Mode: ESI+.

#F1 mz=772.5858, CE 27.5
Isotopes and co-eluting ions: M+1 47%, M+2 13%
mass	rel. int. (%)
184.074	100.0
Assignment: Ion C43H83NO8P+, likely [M+H]+ of C43H82NO8P; structure open. (p = 0.99). Elutes at 616 s.
Peak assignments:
- m/z 184.074 C5H15NO4P+

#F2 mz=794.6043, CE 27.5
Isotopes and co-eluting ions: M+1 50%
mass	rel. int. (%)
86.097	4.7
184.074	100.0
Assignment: Lipid: PC O-38:5 (C46H84NO7P, [M+H]+). Elutes at 621 s.
Peak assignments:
- m/z 184.074 C5H15NO4P+
- m/z 86.097 C5H12N+

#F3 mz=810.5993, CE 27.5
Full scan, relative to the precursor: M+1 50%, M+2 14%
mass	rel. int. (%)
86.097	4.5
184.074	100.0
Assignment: Ion C46H85NO8P+, likely [M+H]+ of C46H84NO8P; structure open. (p = 0.95). Elutes at 629 s.
Peak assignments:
- m/z 184.074 C5H15NO4P+
- m/z 86.097 C5H12N+

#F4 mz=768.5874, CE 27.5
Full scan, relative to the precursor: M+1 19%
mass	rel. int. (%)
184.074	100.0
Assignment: ether phosphatidylcholine; PC O-36:4; C44H82NO7P; [M+H]+. Elutes at 632 s.
Peak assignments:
- m/z 184.074 C5H15NO4P+

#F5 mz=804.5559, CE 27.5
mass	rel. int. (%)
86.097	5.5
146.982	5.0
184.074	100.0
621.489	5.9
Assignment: [M+H]+ of PC 38:7, C46H78NO8P. (p = 0.99). Elutes at 597 s.
Peak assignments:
- m/z 184.074 C5H15NO4P+
- m/z 86.097 C5H12N+

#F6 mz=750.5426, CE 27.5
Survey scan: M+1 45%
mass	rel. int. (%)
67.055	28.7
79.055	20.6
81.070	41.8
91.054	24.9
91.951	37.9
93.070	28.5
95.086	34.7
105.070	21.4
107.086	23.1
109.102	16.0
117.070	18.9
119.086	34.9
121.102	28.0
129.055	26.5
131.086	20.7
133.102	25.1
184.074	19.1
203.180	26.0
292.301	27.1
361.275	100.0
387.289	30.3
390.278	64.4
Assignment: Ion formula C43H77NO7P+; adduct and structure open. Class: Glycerophospholipids. (p = 1.00). Elutes at 621 s.
Peak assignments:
- m/z 387.289 C25H39O3+
- m/z 361.275 C23H37O3+
- m/z 292.301 C20H38N+
- m/z 203.180 C15H23+
- m/z 184.074 C5H15NO4P+
- m/z 133.102 C10H13+
- m/z 131.086 C10H11+
- m/z 129.055 C6H9O3+
- m/z 121.102 C9H13+
- m/z 119.086 C9H11+
- m/z 117.070 C9H9+
- m/z 109.102 C8H13+
- m/z 107.086 C8H11+
- m/z 105.070 C8H9+
- m/z 95.086 C7H11+
- m/z 93.070 C7H9+
- m/z 91.054 C7H7+
- m/z 81.070 C6H9+
- m/z 79.055 C6H7+
- m/z 67.055 C5H7+

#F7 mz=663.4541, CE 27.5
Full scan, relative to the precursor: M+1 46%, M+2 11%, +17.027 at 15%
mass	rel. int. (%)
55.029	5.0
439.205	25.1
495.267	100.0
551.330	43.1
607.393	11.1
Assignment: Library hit: Tris(2,4-di-tert-butylphenyl)phosphate; C42H63O4P; [M+H]+; CC(C)(C)c1ccc(OP(=O)(Oc2ccc(C(C)(C)C)cc2C(C)(C)C)Oc2ccc(C(C)(C)C)cc2C(C)(C)C)c(C(C)(C)C)c1. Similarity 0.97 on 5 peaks. Elutes at 599 s.
Peak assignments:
- m/z 607.393 C38H56O4P+
- m/z 551.330 C34H48O4P+
- m/z 495.267 C30H40O4P+
- m/z 439.205 C26H32O4P+

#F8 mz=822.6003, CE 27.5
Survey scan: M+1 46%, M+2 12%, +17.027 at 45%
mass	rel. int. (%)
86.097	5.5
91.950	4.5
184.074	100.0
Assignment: Ion formula C47H85NO8P+; adduct and structure open. (p = 0.99). Elutes at 617 s.
Peak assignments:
- m/z 184.074 C5H15NO4P+
- m/z 86.097 C5H12N+

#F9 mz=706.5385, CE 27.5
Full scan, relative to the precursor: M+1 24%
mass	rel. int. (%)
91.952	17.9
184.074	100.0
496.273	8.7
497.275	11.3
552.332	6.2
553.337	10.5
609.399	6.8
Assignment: PC 30:0, C38H76NO8P, [M+H]+; phosphatidylcholine by its class-specific fragments. Elutes at 600 s.
Peak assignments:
- m/z 184.074 C5H15NO4P+

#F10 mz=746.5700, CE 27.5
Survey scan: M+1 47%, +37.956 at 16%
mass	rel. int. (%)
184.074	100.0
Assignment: Ion C41H81NO8P+, likely [M+H]+ of C41H80NO8P; structure open. (p = 0.97). Elutes at 603 s.
Peak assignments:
- m/z 184.074 C5H15NO4P+

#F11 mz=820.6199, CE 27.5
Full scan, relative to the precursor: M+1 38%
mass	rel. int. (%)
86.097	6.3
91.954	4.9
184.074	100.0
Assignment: Ion C48H87NO7P+, likely [M+H]+ of C48H86NO7P; structure open. (p = 0.91). Elutes at 618 s.
Peak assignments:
- m/z 184.074 C5H15NO4P+
- m/z 86.097 C5H12N+

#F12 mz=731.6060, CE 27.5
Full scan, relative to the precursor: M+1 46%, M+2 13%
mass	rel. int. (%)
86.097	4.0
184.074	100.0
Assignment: Ion formula C41H84N2O6P+; adduct and structure open. Class: Sphingolipids. (p = 1.00). Elutes at 625 s.
Peak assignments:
- m/z 184.074 C5H15NO4P+
- m/z 86.097 C5H12N+

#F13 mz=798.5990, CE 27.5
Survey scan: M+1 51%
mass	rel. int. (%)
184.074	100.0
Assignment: Tentative composition C45H85NO8P+. Elutes at 621 s.
Peak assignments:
- m/z 184.074 C5H15NO4P+

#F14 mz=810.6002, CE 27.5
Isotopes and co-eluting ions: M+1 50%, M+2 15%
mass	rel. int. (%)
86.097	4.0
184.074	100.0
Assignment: Ion C46H85NO8P+, likely [M+H]+ of C46H84NO8P; structure open. (p = 0.96). Elutes at 605 s.
Peak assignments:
- m/z 184.074 C5H15NO4P+
- m/z 86.097 C5H12N+

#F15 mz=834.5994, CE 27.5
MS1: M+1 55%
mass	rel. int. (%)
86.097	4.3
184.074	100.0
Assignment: Ion C48H85NO8P+, likely [M+H]+ of C48H84NO8P; structure open. (p = 1.00). Elutes at 629 s.
Peak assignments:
- m/z 184.074 C5H15NO4P+
- m/z 86.097 C5H12N+

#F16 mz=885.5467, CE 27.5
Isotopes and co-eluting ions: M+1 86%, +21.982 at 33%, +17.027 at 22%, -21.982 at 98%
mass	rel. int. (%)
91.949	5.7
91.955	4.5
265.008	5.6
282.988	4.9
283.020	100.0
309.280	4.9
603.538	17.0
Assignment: Ion C45H83NaO13P+, likely [M+Na]+ of C45H83O13P; structure open. (p = 0.91). Elutes at 599 s.
Peak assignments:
- m/z 309.280 C20H37O2+

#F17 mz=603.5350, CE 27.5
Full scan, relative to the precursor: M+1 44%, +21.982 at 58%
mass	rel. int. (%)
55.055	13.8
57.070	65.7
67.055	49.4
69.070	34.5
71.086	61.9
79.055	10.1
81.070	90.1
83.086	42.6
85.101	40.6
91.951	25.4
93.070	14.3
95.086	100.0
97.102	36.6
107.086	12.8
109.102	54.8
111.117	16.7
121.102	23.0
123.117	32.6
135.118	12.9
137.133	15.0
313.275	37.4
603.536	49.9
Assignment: Ion C39H71O4+, likely [M+H-H2O]+ of C39H72O5; structure open. Class: Glycerolipids. (p = 0.92). Elutes at 606 s.
Peak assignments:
- m/z 603.536 C39H71O4+ (precursor)
- m/z 313.275 C19H37O3+
- m/z 137.133 C10H17+
- m/z 135.118 C10H15+
- m/z 123.117 C9H15+
- m/z 121.102 C9H13+
- m/z 111.117 C8H15+
- m/z 109.102 C8H13+
- m/z 107.086 C8H11+
- m/z 97.102 C7H13+
- m/z 95.086 C7H11+
- m/z 93.070 C7H9+
- m/z 85.101 C6H13+
- m/z 83.086 C6H11+
- m/z 81.070 C6H9+
- m/z 79.055 C6H7+
- m/z 71.086 C5H11+
- m/z 69.070 C5H9+
- m/z 67.055 C5H7+
- m/z 57.070 C4H9+
- m/z 55.055 C4H7+

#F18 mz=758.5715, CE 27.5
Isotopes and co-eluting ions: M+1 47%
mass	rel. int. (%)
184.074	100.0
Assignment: phosphatidylcholine; PC 34:2; C42H80NO8P; [M+H]+. Elutes at 632 s.
Peak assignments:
- m/z 184.074 C5H15NO4P+

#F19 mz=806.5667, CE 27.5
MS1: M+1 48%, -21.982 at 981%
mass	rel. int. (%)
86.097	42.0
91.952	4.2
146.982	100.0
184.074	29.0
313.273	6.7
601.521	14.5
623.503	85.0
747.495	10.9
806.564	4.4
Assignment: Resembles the [M+Na]+ spectrum of PC 36:4 (m/z 804.5514); the precursor differs by +H2. 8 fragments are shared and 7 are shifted. Ion C44H82NNaO8P+, neutral C44H82NO8P. Reads as two more hydrogens (a reduced form). The link is tentative. Elutes at 605 s.
Peak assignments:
- m/z 806.564 C44H82NNaO8P+ (precursor)
- m/z 747.495 C41H73NaO8P+
- m/z 313.273 C19H37O3+
- m/z 146.982 C2H5NaO4P+
- m/z 86.097 C5H12N+

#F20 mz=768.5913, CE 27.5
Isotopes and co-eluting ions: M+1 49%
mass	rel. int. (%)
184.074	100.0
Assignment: Level 3: PC O-36:4 | C44H82NO7P | [M+H]+. Elutes at 609 s.
Peak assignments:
- m/z 184.074 C5H15NO4P+

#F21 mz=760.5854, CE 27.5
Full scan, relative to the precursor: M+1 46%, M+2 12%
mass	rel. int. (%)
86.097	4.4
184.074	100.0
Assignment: phosphatidylcholine; PC 34:1; C42H82NO8P; [M+H]+. Elutes at 632 s.
Peak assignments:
- m/z 184.074 C5H15NO4P+
- m/z 86.097 C5H12N+

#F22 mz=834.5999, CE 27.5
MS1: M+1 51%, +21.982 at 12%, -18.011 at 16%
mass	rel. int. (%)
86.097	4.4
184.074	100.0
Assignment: PC 40:6, C48H84NO8P, [M+H]+; phosphatidylcholine by its class-specific fragments. Elutes at 602 s.
Peak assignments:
- m/z 184.074 C5H15NO4P+
- m/z 86.097 C5H12N+

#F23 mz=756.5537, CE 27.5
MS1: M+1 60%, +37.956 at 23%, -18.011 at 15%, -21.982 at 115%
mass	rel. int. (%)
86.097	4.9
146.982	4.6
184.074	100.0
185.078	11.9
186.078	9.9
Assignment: Ion C42H79NO8P+, likely [M+H]+ of C42H78NO8P; structure open. (p = 0.96). Elutes at 600 s.
Peak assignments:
- m/z 184.074 C5H15NO4P+
- m/z 86.097 C5H12N+

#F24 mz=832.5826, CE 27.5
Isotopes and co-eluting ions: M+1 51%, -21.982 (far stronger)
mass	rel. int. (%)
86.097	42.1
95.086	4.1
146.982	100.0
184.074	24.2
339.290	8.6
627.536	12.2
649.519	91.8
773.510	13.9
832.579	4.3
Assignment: Ion C46H84NNaO8P+, likely [M+Na]+ of C46H84NO8P; structure open. Class: Glycerophospholipids. (p = 0.95). Elutes at 613 s.
Peak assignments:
- m/z 832.579 C46H84NNaO8P+ (precursor)
- m/z 773.510 C43H75NaO8P+
- m/z 146.982 C2H5NaO4P+
- m/z 95.086 C7H11+
- m/z 86.097 C5H12N+

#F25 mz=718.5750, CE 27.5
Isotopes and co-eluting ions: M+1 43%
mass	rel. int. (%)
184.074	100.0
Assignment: Lipid: PC O-32:1 (C40H80NO7P, [M+H]+). Elutes at 617 s.
Peak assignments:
- m/z 184.074 C5H15NO4P+

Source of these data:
Organism: Mus musculus
Mass spectrometer: Thermo Q Exactive Orbitrap
Sample: medium: linoleic acid-enriched diet; material: blood plasma; treatment: vehicle; sample source: Plasma; chromatography: Reversed phase; Thermo Acclaim C30 (150 x 2.1mm,3um); diet: LA
Data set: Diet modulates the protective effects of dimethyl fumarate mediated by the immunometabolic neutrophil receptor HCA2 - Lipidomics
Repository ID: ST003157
